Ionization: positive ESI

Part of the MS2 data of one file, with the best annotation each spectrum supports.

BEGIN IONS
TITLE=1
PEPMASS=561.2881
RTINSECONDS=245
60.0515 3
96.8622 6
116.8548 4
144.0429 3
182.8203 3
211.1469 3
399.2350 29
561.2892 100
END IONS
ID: Unknown.

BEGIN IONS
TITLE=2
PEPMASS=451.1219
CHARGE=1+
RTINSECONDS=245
82.9448 1
96.8605 7
124.0030 1
161.0212 1 C7H6NaO3+
162.0284 1
202.0605 2 C10H11NaO3+•
203.0690 8 C10H12NaO3+
227.0517 1
271.0435 2 C9H12NaO8+
365.1236 3 C16H22NaO8+ (loss of C3H2O3)
407.1331 15 C18H24NaO9+ (loss of CO2)
413.0507 1
430.9763 1
451.1227 100 C19H24NaO11+ (precursor)
END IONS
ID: Likely formula C19H24O11 ([M+Na]+, ion C19H24NaO11+). Likely class: Organooxygen compounds.

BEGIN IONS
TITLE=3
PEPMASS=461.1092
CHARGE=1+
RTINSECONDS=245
69.0346 16 C4H5O+
73.0298 4
85.0294 7 C4H5O2+
96.8597 7
96.8663 2
97.0293 81 C5H5O2+
115.0397 51 C5H7O3+
157.0500 100 C7H9O4+
175.0608 31 C7H11O5+
287.0558 50 C15H11O6+
END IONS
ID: Likely formula C22H20O11 ([M+H]+, ion C22H21O11+).
Ranked candidates for C22H20O11 [M+H]+: 0.06 CC(=O)OC1C(Oc2c(-c3ccc(O)cc3)oc3cc(O)cc(O)c3c2=O)OC(CO)C1O (in silico); 0.04 CC(=O)OC1C(Oc2c(-c3ccc(O)cc3)oc3cc(O)cc(O)c3c2=O)OCC(O)C1O (in silico); 0.04 5'-O-Acetyljuglanin, CC(=O)OCC1OC(Oc2c(-c3ccc(O)cc3)oc3cc(O)cc(O)c3c2=O)C(O)C1O; 0.86 not listed

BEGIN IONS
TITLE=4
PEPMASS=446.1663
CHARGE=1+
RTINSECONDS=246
55.0190 7 C3H3O+
69.0346 20 C4H5O+
71.0503 4 C4H7O+
73.0294 7 C3H5O2+
81.0345 20 C5H5O+
85.0294 81 C4H5O2+
87.0086 20 C3H3O3+
96.8624 8
97.0293 47 C5H5O2+
99.0449 18 C5H7O2+
105.0190 36 C3H5O4+
108.0453 4 C6H6NO+
109.0292 30 C6H5O2+
121.0655 10
127.0396 82 C6H7O3+
129.0190 5 C5H5O4+
140.0471 6
145.0500 38 C6H9O4+
147.0297 4 C5H7O5+
149.0604 13 C9H9O2+
153.0553 8
159.0294 26 C6H7O5+
181.0865 100
189.0401 4 C7H9O6+
205.0866 14 C12H13O3+
231.0509 19 C9H11O7+
247.0975 9
289.1090 6
END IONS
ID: Level 3: related to the [M+NH4]+ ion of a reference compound, Cc1cc(OC2OC(COC(=O)CC(=O)O)C(O)C(O)C2O)c(C(C)C)cc1O, with +O -H2 (+13.9793 Da). Ion C19H28NO11+, neutral C19H24O11. Reads as CH2 oxidized to a carbonyl. The formula is firmer than the structure.

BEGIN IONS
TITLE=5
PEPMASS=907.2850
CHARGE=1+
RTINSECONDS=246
216.0769 2
217.0841 4 C11H14NaO3+
379.1380 3
421.1487 15 C19H26NaO9+
465.1385 100 C20H26NaO11+
END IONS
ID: Ion formula C40H52NaO22+; adduct and structure open.

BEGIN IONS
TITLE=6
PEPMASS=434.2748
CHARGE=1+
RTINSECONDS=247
59.0502 11 C3H7O+
71.0502 12 C4H7O+
81.0708 52 C6H9+
93.0707 28 C7H9+
95.0863 33 C7H11+
96.8615 43
97.0656 15 C6H9O+
97.1022 10 C7H13+
105.0707 37 C8H9+
107.0864 46 C8H11+
109.1018 32 C8H13+
119.0862 33 C9H11+
121.1019 17 C9H13+
123.1176 13 C9H15+
125.0964 68 C8H13O+
127.1124 37 C8H15O+
133.1018 41 C10H13+
135.1173 62 C10H15+
143.1071 63 C8H15O2+
145.1018 65 C11H13+
149.1330 24 C11H17+
151.1123 12 C10H15O+
159.1177 15 C12H15+
161.1328 56 C12H17+
179.1438 24 C12H19O+
201.1648 52 C15H21+
219.1749 100 C15H23O+
237.1858 45 C15H25O2+
END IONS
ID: Likely formula C21H36O8 ([M+NH4]+, ion C21H40NO8+).

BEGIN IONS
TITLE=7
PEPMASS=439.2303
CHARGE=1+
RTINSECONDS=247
96.8640 1
277.1783 2 C15H26NaO3+
439.2315 100 C21H36NaO8+ (precursor)
END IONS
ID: Ion formula C21H36NaO8+; adduct and structure open.

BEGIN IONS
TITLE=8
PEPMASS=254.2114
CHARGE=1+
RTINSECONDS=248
55.0305 3
69.0709 5 C5H9+
72.0817 29 C4H10N+
79.0549 4 C6H7+
81.0708 91 C6H9+
95.0812 4
95.0865 14 C7H11+
118.0868 100 C5H12NO2+
137.1332 9 C10H17+
163.0604 4
248.0285 4
END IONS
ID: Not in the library, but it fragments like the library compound (CC(C)=CCCC(C)=CCN1CCCC1C(=O)O) offset by +2.0157 = +H2. That gives C15H27NO2 ([M+H]+). Probably two more hydrogens (a reduced form); the site is not known.

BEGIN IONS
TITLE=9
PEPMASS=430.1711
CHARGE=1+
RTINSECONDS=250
55.0190 5 C3H3O+
61.0296 4
69.0345 29 C4H5O+
71.0503 5 C4H7O+
73.0294 7 C3H5O2+
81.0344 22 C5H5O+
85.0293 83 C4H5O2+
87.0085 21 C3H3O3+
97.0292 47 C5H5O2+
99.0448 19 C5H7O2+
105.0189 36 C3H5O4+
108.0448 8
109.0291 31 C6H5O2+
127.0395 100 C6H7O3+
129.0188 4
137.0603 6 C8H9O2+
145.0499 50 C6H9O4+
159.0291 22 C6H7O5+
165.0915 15 C10H13O2+
189.0911 9 C12H13O2+
213.0406 5 C9H9O6+
231.0505 36 C9H11O7+
231.1023 4
248.0768 9 C9H14NO7+
249.0611 9 C9H13O8+
266.0881 6 C9H16NO8+
273.1129 4 C16H17O4+
430.1727 5 C19H28NO10+ (precursor)
END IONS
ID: Ion formula C19H28NO10+; adduct and structure open.

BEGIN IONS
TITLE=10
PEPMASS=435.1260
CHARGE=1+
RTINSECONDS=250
96.8607 3
163.0388 1
227.0527 2 C8H12NaO6+
271.0422 2
349.1264 4 C16H22NaO7+ (loss of C3H2O3)
373.1274 1 C18H22NaO7+ (loss of CH2O3)
391.1369 18 C18H24NaO8+ (loss of CO2)
435.1270 100 C19H24NaO10+ (precursor)
END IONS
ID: Likely formula C19H24O10 ([M+Na]+, ion C19H24NaO10+).
Ranked candidates for C19H24O10 [M+Na]+: 0.45 C=CCc1ccc(OC2OC(COC(=O)CC(=O)O)C(O)C(O)C2O)c(OC)c1; 0.55 not listed

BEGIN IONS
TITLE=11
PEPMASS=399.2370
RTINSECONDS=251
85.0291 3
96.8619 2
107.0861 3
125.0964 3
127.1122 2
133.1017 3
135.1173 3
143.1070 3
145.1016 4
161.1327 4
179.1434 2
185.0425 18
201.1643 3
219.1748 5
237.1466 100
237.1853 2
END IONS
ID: No annotation.

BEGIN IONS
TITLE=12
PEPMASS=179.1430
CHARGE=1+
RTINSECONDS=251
55.0553 3 C4H7+
57.0346 5 C3H5O+
67.0553 15 C5H7+
69.0708 4 C5H9+
71.0501 3 C4H7O+
79.0552 11 C6H7+
81.0708 55 C6H9+ (loss of C6H10O)
83.0501 4 C5H7O+ (loss of C7H12)
83.0863 2 C6H11+ (loss of C6H8O)
85.0657 4 C5H9O+ (loss of C7H10)
91.0551 14 C7H7+ (loss of C5H12O)
93.0707 22 C7H9+ (loss of C5H10O)
95.0863 49 C7H11+ (loss of C5H8O)
97.0656 11 C6H9O+ (loss of C6H10)
99.0812 7 C6H11O+ (loss of C6H8)
105.0706 24 C8H9+ (loss of C4H10O)
107.0863 12 C8H11+ (loss of C4H8O)
109.0656 3 C7H9O+ (loss of C5H10)
109.1019 4 C8H13+ (loss of C4H6O)
111.0813 3 C7H11O+ (loss of C5H8)
119.0861 39 C9H11+ (loss of C3H8O)
121.1018 14 C9H13+ (loss of C3H6O)
123.0810 5 C8H11O+ (loss of C4H8)
133.1016 29 C10H13+ (loss of C2H6O)
135.1173 27 C10H15+ (loss of C2H4O)
137.1330 2 C10H17+ (loss of C2H2O)
161.1329 93 C12H17+ (loss of H2O)
179.1435 100 C12H19O+ (precursor)
END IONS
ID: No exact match. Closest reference: 12-Hydroxy lauric acid, O=C(O)CCCCCCCCCCCO ([M+H-2H2O]+ 181.1587), shifted by -2.0157 (-H2). Ion formula C12H19O+.

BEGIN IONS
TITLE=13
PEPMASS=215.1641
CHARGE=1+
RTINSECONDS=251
55.0553 16 C4H7+
67.0552 22 C5H7+
69.0709 20 C5H9+
71.0502 11 C4H7O+
79.0551 9 C6H7+
81.0708 74 C6H9+
83.0864 18 C6H11+
85.0657 18 C5H9O+
91.0550 15 C7H7+
93.0707 19 C7H9+
95.0863 97 C7H11+
96.8609 8
97.0656 23 C6H9O+
97.1021 9 C7H13+
99.0813 11 C6H11O+
105.0705 27 C8H9+
107.0863 9 C8H11+
109.1017 8 C8H13+
111.0812 6 C7H11O+
119.0860 46 C9H11+ (loss of C3H12O3)
121.1017 13 C9H13+ (loss of C3H10O3)
123.0810 8
133.1016 35 C10H13+ (loss of C2H10O3)
135.1172 25 C10H15+ (loss of C2H8O3)
137.1328 21 C10H17+ (loss of C2H6O3)
161.1329 100 C12H17+ (loss of 3 H2O)
179.1434 33 C12H19O+ (loss of 2 H2O)
197.1546 11 C12H21O2+ (loss of H2O)
END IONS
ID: Ion formula C12H23O3+; adduct and structure open.

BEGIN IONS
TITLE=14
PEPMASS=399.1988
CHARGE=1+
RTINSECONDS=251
185.0425 10 C6H10NaO5+
237.1466 58 C12H22NaO3+
399.1998 100 C18H32NaO8+ (precursor)
END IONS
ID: Ion formula C18H32NaO8+; adduct and structure open.

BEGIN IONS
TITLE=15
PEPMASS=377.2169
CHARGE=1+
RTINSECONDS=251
55.0554 7
67.0553 8 C5H7+
69.0710 8
71.0503 4
79.0552 4 C6H7+
81.0708 32 C6H9+
83.0865 8 C6H11+
85.0658 6 C5H9O+
91.0551 6 C7H7+
93.0706 10 C7H9+
95.0863 47 C7H11+
96.8605 5
97.0655 9
97.1022 8 C7H13+
99.0813 7 C6H11O+
105.0706 14 C8H9+
107.0862 6 C8H11+
113.0969 3
119.0861 25 C9H11+
121.1018 9 C9H13+
123.0811 5 C8H11O+
133.1017 18 C10H13+
135.1173 11 C10H15+
137.1328 14 C10H17+
161.1329 80 C12H17+
179.1435 100 C12H19O+
197.1541 41 C12H21O2+
215.1653 8 C12H23O3+
END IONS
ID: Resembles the [M+H]+ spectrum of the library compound (CC(O)CCC1C(COC2OC(CO)C(O)C(O)C2O)CC(O)CC1(C)C, m/z 393.2483); the precursor differs by -CH4. Ion C18H33O8+, neutral C18H32O8. Treat the relationship as a lead only.

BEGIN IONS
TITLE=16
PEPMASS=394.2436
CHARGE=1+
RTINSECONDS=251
55.0553 4 C4H7+
67.0554 5 C5H7+
69.0709 6 C5H9+
79.0553 3 C6H7+
81.0708 24 C6H9+
83.0865 7 C6H11+
85.0294 5 C4H5O2+
85.0659 3 C5H9O+
91.0552 4 C7H7+
93.0708 6 C7H9+
95.0863 32 C7H11+
97.0655 7 C6H9O+
97.1020 4 C7H13+
99.0813 6 C6H11O+
105.0706 11 C8H9+
107.0862 4 C8H11+
113.0967 2
115.0762 2
119.0862 17 C9H11+
121.1018 8 C9H13+
123.0809 3 C8H11O+
133.1017 15 C10H13+
135.1173 11 C10H15+
137.1329 12 C10H17+
161.1330 78 C12H17+
179.1435 100 C12H19O+
197.1542 61 C12H21O2+
215.1647 22 C12H23O3+
END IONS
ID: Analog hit: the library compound | CC(=O)CCC1=C(C)C(OC2OC(CO)C(O)C(O)C2O)C(O)CC1(C)C | [M+NH4]+ | delta -12.0000 | -C. So [M+NH4]+ of C18H32O8. The formula is firmer than the structure.

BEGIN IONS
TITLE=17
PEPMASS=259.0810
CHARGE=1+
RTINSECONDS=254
57.0348 4
69.0345 70 C4H5O+
81.0347 11 C5H5O+
85.0293 19 C4H5O2+
96.8632 27
97.0291 100 C5H5O2+
98.9976 4
99.0451 5 C5H7O2+
109.0291 7 C6H5O2+
114.9648 4
127.0396 16 C6H7O3+
207.8114 5
241.0723 4 C11H13O6+ (loss of H2O)
END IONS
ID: Ion formula C11H15O7+; adduct and structure open.

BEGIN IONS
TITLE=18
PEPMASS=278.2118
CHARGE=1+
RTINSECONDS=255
79.0554 6 C6H7+
91.0551 4
93.0707 46 C7H9+
96.8605 3
98.0972 20 C6H12N+
107.0862 41 C8H11+
135.1177 4 C10H15+
144.1024 100 C7H14NO2+
225.9635 2
262.3109 2
END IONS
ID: Likely formula C17H27NO2 ([M+H]+, ion C17H28NO2+).
Ranked candidates for C17H27NO2 [M+H]+: 0.11 CC1(C)C2CC=C(COC(=O)CN3CCCCC3)C1C2 (in silico); 0.89 not listed

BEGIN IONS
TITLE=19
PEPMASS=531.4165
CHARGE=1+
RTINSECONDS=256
81.0709 29 C6H9+
84.0817 17 C5H10N+
95.0864 5 C7H11+
128.0713 2
130.0869 100 C6H12NO2+
137.1330 3
266.2122 32 C16H28NO2+
END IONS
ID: Ion formula C32H55N2O4+; adduct and structure open.
Ranked candidates for C16H27NO2 [2M+H]+: 0.18 CC1=CC(C)C(COC(=O)CN2CCCC2)C(C)C1; 0.07 CC(C)=CCCC(C)=CCOC(=O)CN1CCCC1 (in silico); 0.75 not listed

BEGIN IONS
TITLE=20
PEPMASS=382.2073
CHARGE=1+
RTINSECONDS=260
55.0191 5 C3H3O+
59.0701 2
60.0547 2
61.0296 4
69.0345 26 C4H5O+
71.0503 3
81.0347 11 C5H5O+
85.0293 88 C4H5O2+
87.0086 35 C3H3O3+
96.8592 11
97.0293 35 C5H5O2+
99.0451 11 C5H7O2+
99.0918 3
105.0190 100 C3H5O4+
109.0290 27 C6H5O2+
123.0976 2
127.0395 75 C6H7O3+
145.0502 31 C6H9O4+
159.0299 8 C6H7O5+
184.1594 3
213.0394 4
231.0503 34
231.0704 3
249.0615 16
324.9700 2
356.7452 3
END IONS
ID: Likely formula C16H28O9 ([M+NH4]+, ion C16H32NO9+). Likely class: Fatty Acyls.

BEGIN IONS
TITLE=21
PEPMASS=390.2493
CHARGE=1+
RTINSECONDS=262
69.0711 6 C5H9+
81.0711 6 C6H9+
83.0867 2
85.0294 14 C4H5O2+
93.0709 5 C7H9+
95.0866 10 C7H11+
96.8622 6
105.0711 6 C8H9+
107.0866 10 C8H11+
109.1020 3
119.0864 6 C9H11+
121.1019 16 C9H13+
127.0394 2
133.1015 2
135.1176 7 C10H15+
145.0507 5 C6H9O4+
147.1177 4
149.1336 7 C11H17+
175.1489 99 C13H19+
177.1646 100 C13H21+
193.1608 2
END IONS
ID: Likely formula C19H32O7 ([M+NH4]+, ion C19H36NO7+).

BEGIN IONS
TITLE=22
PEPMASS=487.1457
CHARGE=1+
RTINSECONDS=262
85.0299 4
97.0295 2
135.0452 5 C8H7O2+
145.0295 4
163.0397 100 C9H7O3+
325.0938 3
END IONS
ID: Ion formula C21H27O13+; adduct and structure open. Likely class: Cinnamic acids and derivatives.
